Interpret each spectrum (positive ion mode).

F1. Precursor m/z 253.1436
strong (>30%): 253.1437 [C14H21O4+ precursor]
medium (5-30%): 105.0699 [C8H9+] 119.0857 [C9H11+] 123.0805 [C8H11O+] 133.1013 [C10H13+] 137.0963 [C9H13O+] 139.0755 [C8H11O2+] 147.0806 [C10H11O+] 149.0963 [C10H13O+] 151.0755 [C9H11O2+] 165.0912 [C10H13O2+ loss of C4H8O2] 175.0756 [C11H11O2+ loss of C3H10O2] 175.1119 [C12H15O+ loss of C2H6O3] 179.0704 [C10H11O3+ loss of C4H10O] 179.1068 [C11H15O2+ loss of C3H6O2] 193.0862 [C11H13O3+ loss of C3H8O] 193.1225 [C12H17O2+ loss of C2H4O2] 207.1018 [C12H15O3+ loss of C2H6O] 221.0812 221.1174 [C13H17O3+ loss of CH4O] 221.1538 225.1124 [C12H17O4+ loss of C2H4] 235.1333 [C14H19O3+ loss of H2O]
weak (<5%): 121.1013 [C9H13+] 135.0805 [C9H11O+] 161.0963 [C11H13O+ loss of C3H8O3] 203.1068 [C13H15O2+ loss of CH6O2] 207.1382 [C13H19O2+ loss of CH2O2]
ID: The ion is C14H21O4+. (p = 1.00). Eluted at 15.6 min.

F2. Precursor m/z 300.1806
strong (>30%): 204.1020 [C12H14NO2+ loss of C3H12O3] 236.1281 [C13H18NO3+ loss of C2H8O2] 268.1545 [C14H22NO4+ loss of CH4O]
medium (5-30%): 81.0699 [C6H9+] 86.0600 [C4H8NO+] 95.0857 [C7H11+] 112.0393 [C5H6NO2+] 114.0550 [C5H8NO2+] 123.0806 [C8H11O+] 123.1168 [C9H15+] 130.0863 [C6H12NO2+] 138.0550 [C7H8NO2+] 141.0911 [C8H13O2+] 155.1065 [C9H15O2+] 158.1178 [C8H16NO2+] 160.1124 [C11H14N+] 168.1383 [C10H18NO+] 176.1071 177.0913 187.1330 [C10H19O3+] 205.1221 [C13H17O2+ loss of C2H9NO3] 208.1334 [C12H18NO2+ loss of C3H8O3] 218.1177 [C13H16NO2+ loss of C2H10O3] 240.1595 [C13H22NO3+ loss of C2H4O2] 251.1277 [C14H19O4+ loss of CH7NO] 265.1437 [C15H21O4+ loss of H2O + NH3] 283.1541 [C15H23O5+ loss of NH3] 300.1816 [C15H26NO5+ precursor]
ID: The ion is C15H26NO5+. (p = 1.00). Eluted at 15.6 min.

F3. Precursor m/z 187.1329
strong (>30%): 109.1013 [C8H13+ loss of C2H6O3] 127.1119 [C8H15O+ loss of C2H4O2]
medium (5-30%): 127.0755 [C7H11O2+ loss of C3H8O] 155.1068 [C9H15O2+ loss of CH4O] 173.1174 [C9H17O3+ loss of CH2]
weak (<5%): 67.0544 69.0700 85.0649 137.0963 [C9H13O+ loss of CH6O2]
ID: The ion is C10H19O3+. (p = 1.00). Eluted at 15.6 min.

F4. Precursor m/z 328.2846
strong (>30%): 128.1435 [C8H18N+]
medium (5-30%): 168.1384 [C10H18NO+] 200.1647 [C11H22NO2+] 328.2845 [C19H38NO3+ precursor]
weak (<5%): 69.0700 144.1021 310.1805
ID: The ion is C19H38NO3+. (p = 0.98). Eluted at 15.6 min.

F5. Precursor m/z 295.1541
strong (>30%): 153.0912 [C9H13O2+] 175.1121 [C12H15O+] 177.0912 [C11H13O2+] 203.1068 [C13H15O2+ loss of C3H8O3] 205.0862 [C12H13O3+ loss of C4H10O2] 217.1226 [C14H17O2+ loss of C2H6O3] 221.1175 [C13H17O3+ loss of C3H6O2] 235.0966 [C13H15O4+ loss of C3H8O] 235.1331 [C14H19O3+ loss of C2H4O2] 237.1124 [C13H17O4+ loss of C3H6O] 263.1278 [C15H19O4+ loss of CH4O] 277.1440 [C16H21O4+ loss of H2O] 295.1540 [C16H23O5+ precursor]
medium (5-30%): 107.0856 [C8H11+] 125.0963 [C8H13O+] 147.0805 [C10H11O+] 159.0806 [C11H11O+] 161.0961 [C11H13O+] 168.0782 [C9H12O3+•] 175.0757 [C11H11O2+] 189.0912 [C12H13O2+] 189.1277 [C13H17O+] 203.0706 207.1017 [C12H15O3+ loss of C4H8O2] 217.0863 [C13H13O3+ loss of C3H10O2] 245.1176 [C15H17O3+ loss of CH6O2] 249.1488 [C15H21O3+ loss of CH2O2] 263.0919
ID: The ion is C16H23O5+. (p = 0.99). Eluted at 15.6 min.

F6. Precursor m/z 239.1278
strong (>30%): 161.0963 [C11H13O+ loss of C2H6O3] 179.1068 [C11H15O2+ loss of C2H4O2] 207.1018 [C12H15O3+ loss of CH4O] 239.1282 [C13H19O4+ precursor]
medium (5-30%): 93.0700 [C7H9+] 105.0336 [C7H5O+] 105.0700 [C8H9+] 107.0856 [C8H11+] 112.0520 119.0857 [C9H11+] 123.0441 [C7H7O2+] 123.0805 [C8H11O+] 133.1013 [C10H13+] 135.1169 137.0963 [C9H13O+] 147.0806 [C10H11O+ loss of C3H8O3] 151.0755 [C9H11O2+ loss of C4H8O2] 151.1119 [C10H15O+ loss of C3H4O3] 163.0754 [C10H11O2+ loss of C3H8O2] 165.0912 [C10H13O2+ loss of C3H6O2] 175.1119 [C12H15O+ loss of CH2O2 + H2O] 179.0705 [C10H11O3+ loss of C3H8O] 189.0912 [C12H13O2+ loss of CH6O2] 193.1226 [C12H17O2+ loss of CH2O2] 195.0807 207.0659 221.1173 [C13H17O3+ loss of H2O] 221.1536
ID: Level 3: related to the [M+H]+ ion of Methyl jasmonate, CCC=CCC1C(=O)CCC1CC(=O)OC, with +O -H2 (+13.9793 Da). (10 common, 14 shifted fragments) That gives C13H18O4 ([M+H]+). The scaffold is a hypothesis. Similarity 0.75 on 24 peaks. Eluted at 15.6 min.

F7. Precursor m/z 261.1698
strong (>30%): 133.1013 [C10H13+] 161.0963 [C11H13O+] 179.1069 [C11H15O2+ loss of C2H10O3] 211.1331 [C12H19O3+ loss of CH6O2]
medium (5-30%): 143.0857 [C11H11+] 151.1120 [C10H15O+] 169.0862 197.1175 [C11H17O3+ loss of C2H8O2] 201.0913 243.1595 [C13H23O4+ loss of H2O]
weak (<5%): 91.0543 [C7H7+] 119.0858 173.0964 193.1226 201.0552
ID: Ion C13H25O5+, likely [M+H]+ of C13H24O5; structure open. (p = 0.98). Eluted at 15.7 min.

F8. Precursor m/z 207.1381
strong (>30%): 139.1119 [C9H15O+ loss of C4H4O] 147.0442 147.0806 [C10H11O+ loss of C3H8O] 147.1170 [C11H15+ loss of C2H4O2] 165.1275 [C11H17O+ loss of C2H2O] 189.1275 [C13H17O+ loss of H2O] 207.1382 [C13H19O2+ precursor]
medium (5-30%): 93.0699 [C7H9+] 95.0856 [C7H11+] 97.0649 [C6H9O+] 105.0700 [C8H9+] 107.0856 [C8H11+] 109.0649 [C7H9O+ loss of C6H10O] 111.0806 [C7H11O+ loss of C6H8O] 119.0857 [C9H11+ loss of C4H8O2] 121.1012 [C9H13+ loss of C4H6O2] 123.0806 [C8H11O+ loss of C5H8O] 133.0649 [C9H9O+ loss of C4H10O] 133.1015 [C10H13+ loss of C3H6O2] 137.0962 [C9H13O+ loss of C4H6O] 149.0963 [C10H13O+ loss of C3H6O] 151.0756 [C9H11O2+ loss of C4H8] 161.0961 [C11H13O+ loss of C2H6O] 161.1326 [C12H17+ loss of CH2O2] 171.1168 [C13H15+ loss of 2 H2O] 175.0755 176.1000 179.1068 [C11H15O2+ loss of C2H4]
ID: The ion is C13H19O2+. (p = 1.00). Eluted at 15.7 min.

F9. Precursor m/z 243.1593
strong (>30%): 133.1013 [C10H13+] 161.0962 [C11H13O+ loss of C2H10O3] 179.1068 [C11H15O2+ loss of C2H8O2]
medium (5-30%): 91.0542 [C7H7+] 105.0700 [C8H9+] 109.0649 [C7H9O+] 119.0856 [C9H11+] 137.0963 [C9H13O+] 143.0857 [C11H11+] 151.0755 151.1119 [C10H15O+ loss of C3H8O3] 165.0912 [C10H13O2+ loss of C3H10O2] 179.0705 183.1018 [C10H15O3+ loss of C3H8O] 193.1223 [C12H17O2+ loss of CH6O2] 197.1173 [C11H17O3+ loss of C2H6O] 211.0967 211.1330 [C12H19O3+ loss of CH4O]
weak (<5%): 107.0856 109.1013 123.0804 [C8H11O+] 169.0861 183.1165 193.0863 207.1381 [C13H19O2+ loss of 2 H2O] 243.1594 [C13H23O4+ precursor]
ID: Ion C13H23O4+, likely [M+H]+ of C13H22O4; structure open. (p = 0.97). Eluted at 15.7 min.
Possible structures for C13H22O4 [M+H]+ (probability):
- dimethyl undec-3-enedioate, COC(=O)CC=CCCCCCCC(=O)OC 0.26
- dimethyl 5-methylidenedecanedioate, C=C(CCCCC(=O)OC)CCCC(=O)OC 0.05
- something else 0.69

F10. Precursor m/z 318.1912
strong (>30%): 191.1068 [C12H15O2+] 219.1018 [C13H15O3+ loss of C2H13NO3] 251.1281 [C14H19O4+ loss of CH9NO2]
medium (5-30%): 237.1122 [C13H17O4+ loss of C2H11NO2] 269.1381 [C14H21O5+ loss of CH7NO] 283.1540 [C15H23O5+ loss of H2O + NH3] 303.0458
weak (<5%): 125.0599 [C7H9O2+] 173.0964 175.0758 201.0911 223.1331
ID: Ion C15H28NO6+, likely [M+NH4]+ of C15H24O6; structure open. (p = 0.99). Eluted at 15.7 min.

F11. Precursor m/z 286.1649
strong (>30%): 70.0289 [C3H4NO+] 102.0551 [C4H8NO2+] 125.0963 [C8H13O+] 203.1279 [C10H19O4+ loss of C4H5NO] 222.1124 [C12H16NO3+ loss of C2H8O2] 254.1385 [C13H20NO4+ loss of CH4O] 268.2637
medium (5-30%): 83.0856 [C6H11+] 86.0601 [C4H8NO+] 97.1013 [C7H13+] 100.0758 [C5H10NO+] 107.0857 [C8H11+] 109.1013 [C8H13+] 121.1013 [C9H13+] 124.0396 [C6H6NO2+] 135.0804 [C9H11O+] 153.0913 [C9H13O2+] 154.1229 [C9H16NO+] 177.0912 [C11H13O2+] 191.1069 [C12H15O2+ loss of C2H9NO3] 194.1175 [C11H16NO2+ loss of C3H8O3] 222.0850 236.1003 237.1127 [C13H17O4+ loss of CH7NO] 251.1646 254.1115 269.1391 [C14H21O5+ loss of NH3] 269.1748
ID: The ion is C14H24NO5+. (p = 0.99). Eluted at 15.7 min.

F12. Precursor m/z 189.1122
strong (>30%): 69.0700 [C5H9+] 97.0649 [C6H9O+ loss of C3H8O3] 111.0805 [C7H11O+ loss of C2H6O3] 129.0911 [C7H13O2+ loss of C2H4O2] 139.1119 143.0705 [C7H11O3+ loss of C2H6O] 175.0967 [C8H15O4+ loss of CH2]
medium (5-30%): 79.0543 [C6H7+] 81.0700 [C6H9+] 93.0700 [C7H9+ loss of C2H8O4] 97.1013 [C7H13+ loss of C2H4O4] 111.1170 [C8H15+ loss of CH2O4] 121.1013 125.0599 [C7H9O2+ loss of C2H8O2] 157.0861 [C8H13O3+ loss of CH4O]
weak (<5%): 87.0807 95.0856 [C7H11+ loss of C2H6O4] 99.0443
ID: The ion is C9H17O4+. (p = 1.00). Eluted at 15.7 min.

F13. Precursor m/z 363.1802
strong (>30%): 215.1070 [C14H15O2+] 225.0912 229.1227 [C15H17O2+] 243.1018 [C15H15O3+] 243.1386 [C16H19O2+] 257.1174 [C16H17O3+] 257.1540 [C17H21O2+] 267.1383 [C18H19O2+ loss of C2H8O4] 271.0968 271.1334 [C17H19O3+ loss of C3H8O3] 271.1693 [C18H23O2+ loss of C2H4O4] 285.1123 [C17H17O4+ loss of C3H10O2] 285.1490 [C18H21O3+ loss of C2H6O3] 299.1646 [C19H23O3+ loss of CH2O2 + H2O] 303.1227 [C17H19O5+ loss of C3H8O] 303.1591 [C18H23O4+ loss of C2H4O2] 313.1441 [C19H21O4+ loss of CH6O2] 317.1381 [C18H21O5+ loss of C2H6O] 317.1745 [C19H25O4+ loss of CH2O2] 331.1173 331.1533 [C19H23O5+ loss of CH4O] 345.1695 [C20H25O5+ loss of H2O] 363.1804 [C20H27O6+ precursor]
medium (5-30%): 187.1119 [C13H15O+] 229.0865 [C14H13O3+] 239.1067 289.1435 [C17H21O4+ loss of C3H6O2] 345.1326
ID: The ion is C20H27O6+. (p = 1.00). Eluted at 15.8 min.

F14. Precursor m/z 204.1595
strong (>30%): 109.1013 [C8H13+ loss of C2H9NO3] 173.1175 [C9H17O3+ loss of CH5N]
medium (5-30%): 127.1119 [C8H15O+ loss of C2H7NO2] 137.0963 [C9H13O+ loss of CH9NO2] 155.1068 [C9H15O2+ loss of CH7NO] 187.1331 [C10H19O3+ loss of NH3]
ID: The ion is C10H22NO3+. (p = 1.00). Eluted at 15.8 min.

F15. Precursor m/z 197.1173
strong (>30%): 95.0856 [C7H11+] 109.1013 [C8H13+ loss of C3H4O3] 119.0856 [C9H11+ loss of C2H6O3] 123.0805 [C8H11O+ loss of C3H6O2] 137.0598 [C8H9O2+ loss of C3H8O] 137.0962 [C9H13O+ loss of C2H4O2] 165.0742 165.0911 [C10H13O2+ loss of CH4O] 179.1068 [C11H15O2+ loss of H2O] 197.1175 [C11H17O3+ precursor]
medium (5-30%): 81.0700 [C6H9+] 93.0700 [C7H9+] 95.0492 [C6H7O+] 105.0699 [C8H9+ loss of C3H8O3] 109.0649 [C7H9O+ loss of C4H8O2] 113.0598 [C6H9O2+ loss of C5H8O] 123.1170 [C9H15+ loss of C2H2O3] 133.1013 [C10H13+ loss of CH2O2 + H2O] 141.0911 [C8H13O2+ loss of C3H4O] 147.0806 [C10H11O+ loss of CH6O2] 151.1119 [C10H15O+ loss of CH2O2] 155.1068 [C9H15O2+ loss of C2H2O] 161.0963 [C11H13O+ loss of 2 H2O] 161.1325 165.0549 169.1224 [C10H17O2+ loss of CO] 179.1428 183.1018 [C10H15O3+ loss of CH2]
ID: The ion is C11H17O3+. (p = 1.00). Eluted at 15.8 min.

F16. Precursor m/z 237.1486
strong (>30%): 137.0962 [C9H13O+] 177.0912 [C11H13O2+ loss of C3H8O] 179.1068 [C11H15O2+ loss of C3H6O] 191.1068 [C12H15O2+ loss of C2H6O] 205.1225 [C13H17O2+ loss of CH4O] 237.1487 [C14H21O3+ precursor]
medium (5-30%): 109.0285 [C6H5O2+] 109.0649 [C7H9O+] 119.0856 [C9H11+] 121.0648 [C8H9O+] 121.1013 [C9H13+] 131.0857 [C10H11+] 135.0805 [C9H11O+] 135.1169 [C10H15+] 137.0598 [C8H9O2+] 145.1014 [C11H13+ loss of C3H8O3] 149.0962 [C10H13O+ loss of C4H8O2] 159.0805 [C11H11O+ loss of C3H10O2] 159.1170 [C12H15+ loss of C2H6O3] 163.0754 [C10H11O2+ loss of C4H10O] 163.1118 [C11H15O+ loss of C3H6O2] 177.1275 [C12H17O+ loss of C2H4O2] 187.1119 [C13H15O+ loss of CH6O2] 191.1432 [C13H19O+ loss of CH2O2] 205.0863 209.1174 [C12H17O3+ loss of C2H4] 219.1018 219.1381 [C14H19O2+ loss of H2O]
ID: The ion is C14H21O3+. (p = 1.00). Eluted at 15.8 min.

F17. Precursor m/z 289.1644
strong (>30%): 125.0961 [C8H13O+] 133.1012 [C10H13+] 151.1117 [C10H15O+] 161.0961 [C11H13O+] 179.1066 [C11H15O2+] 189.0910 [C12H13O2+] 197.1172 [C11H17O3+ loss of C3H8O3] 203.1278 [C10H19O4+ loss of C4H6O2] 207.1017 [C12H15O3+ loss of C2H10O3] 211.1328 [C12H19O3+ loss of C2H6O3] 225.1122 [C12H17O4+ loss of C2H8O2] 239.1278 [C13H19O4+ loss of CH6O2]
medium (5-30%): 85.0285 [C4H5O2+] 97.1013 [C7H13+] 98.9841 107.0856 [C8H11+] 113.0232 [C5H5O3+] 135.0805 [C9H11O+] 153.0911 [C9H13O2+] 215.1074 215.1280 [C11H19O4+ loss of C3H6O2] 221.1170 [C13H17O3+ loss of CH8O3] 229.0863 229.1229 229.1435 [C12H21O4+ loss of C2H4O2] 243.1380 243.1593 [C13H23O4+ loss of CH2O2] 257.1168
ID: Ion C14H25O6+, likely [M+H]+ of C14H24O6; structure open. (p = 0.91). Eluted at 15.9 min.

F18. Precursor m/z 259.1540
strong (>30%): 135.1168 [C10H15+] 163.1117 [C11H15O+ loss of C2H8O4] 181.1223 [C11H17O2+ loss of C2H6O3] 191.1067 [C12H15O2+ loss of CH8O3] 227.1278 [C12H19O4+ loss of CH4O] 245.1384 [C12H21O5+ loss of CH2]
medium (5-30%): 107.0854 [C8H11+] 109.1012 [C8H13+] 111.0441 [C6H7O2+] 111.0804 [C7H11O+] 121.1013 [C9H13+] 139.0753 [C8H11O2+] 145.1014 [C11H13+] 149.0960 [C10H13O+] 153.1274 [C10H17O+] 167.0703 171.0806 [C12H11O+ loss of CH12O4] 171.1167 173.0962 [C12H13O+ loss of CH10O4] 185.0961 185.1175 [C10H17O3+ loss of C3H6O2] 195.1015 [C11H15O3+ loss of C2H8O2] 199.0754 199.1118 199.1329 [C11H19O3+ loss of C2H4O2] 209.1173 [C12H17O3+ loss of CH6O2] 209.1534 241.1437 [C13H21O4+ loss of H2O]
ID: Ion C13H23O5+, likely [M+H]+ of C13H22O5; structure open. (p = 0.96). Eluted at 15.9 min.

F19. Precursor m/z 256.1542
strong (>30%): 163.0754 [C10H11O2+ loss of C3H11NO2]
medium (5-30%): 105.0336 [C7H5O+] 126.1278 186.1490 [C10H20NO2+ loss of C3H2O2] 221.1172 [C13H17O3+ loss of H2O + NH3] 228.1592 [C12H22NO3+ loss of CO] 239.1283 [C13H19O4+ loss of NH3]
weak (<5%): 164.1073 189.0913 196.1051 196.1331 [C11H18NO2+ loss of C2H4O2] 207.1016 224.1006 224.1283 256.1548 [C13H22NO4+ precursor]
ID: The ion is C13H22NO4+. (p = 0.98). Eluted at 15.9 min.

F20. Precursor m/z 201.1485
strong (>30%): 81.0699 [C6H9+] 95.0856 [C7H11+] 109.0649 [C7H9O+ loss of C4H12O2] 123.0805 [C8H11O+ loss of C3H10O2] 137.0598 137.1326 [C10H17+ loss of CH2O2 + H2O] 141.0911 [C8H13O2+ loss of C3H8O] 151.0755 169.0861 201.1485 [C11H21O3+ precursor]
medium (5-30%): 57.0338 [C3H5O+] 93.0700 [C7H9+] 99.0805 [C6H11O+] 101.0598 [C5H9O2+] 105.0700 [C8H9+ loss of C3H12O3] 107.0854 [C8H11+ loss of C3H10O3] 109.1012 [C8H13+ loss of C3H8O3] 119.0856 [C9H11+ loss of C2H10O3] 123.1169 [C9H15+ loss of C2H6O3] 127.0754 [C7H11O2+ loss of C4H10O] 137.0963 [C9H13O+ loss of C2H8O2] 145.1012 147.1169 [C11H15+ loss of 3 H2O] 155.1431 [C10H19O+ loss of CH2O2] 165.1272 [C11H17O+ loss of 2 H2O] 173.0962 173.1325 183.1016
ID: Ion C11H21O3+, likely [M+H]+ of C11H20O3; structure open. (p = 0.98). Eluted at 15.9 min.

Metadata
Listed for the study as a whole: Synechococcus, environmental samples
Acquired on: Q Exactive HF
Preparation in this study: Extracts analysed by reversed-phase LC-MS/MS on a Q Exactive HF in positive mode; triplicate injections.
Method: positive mode LC-MS/MS, Q Exactive HF
Dataset: DOM Interlab-LCMS 2021 - Lab24
Tags: InterLab Study, DOM
MassIVE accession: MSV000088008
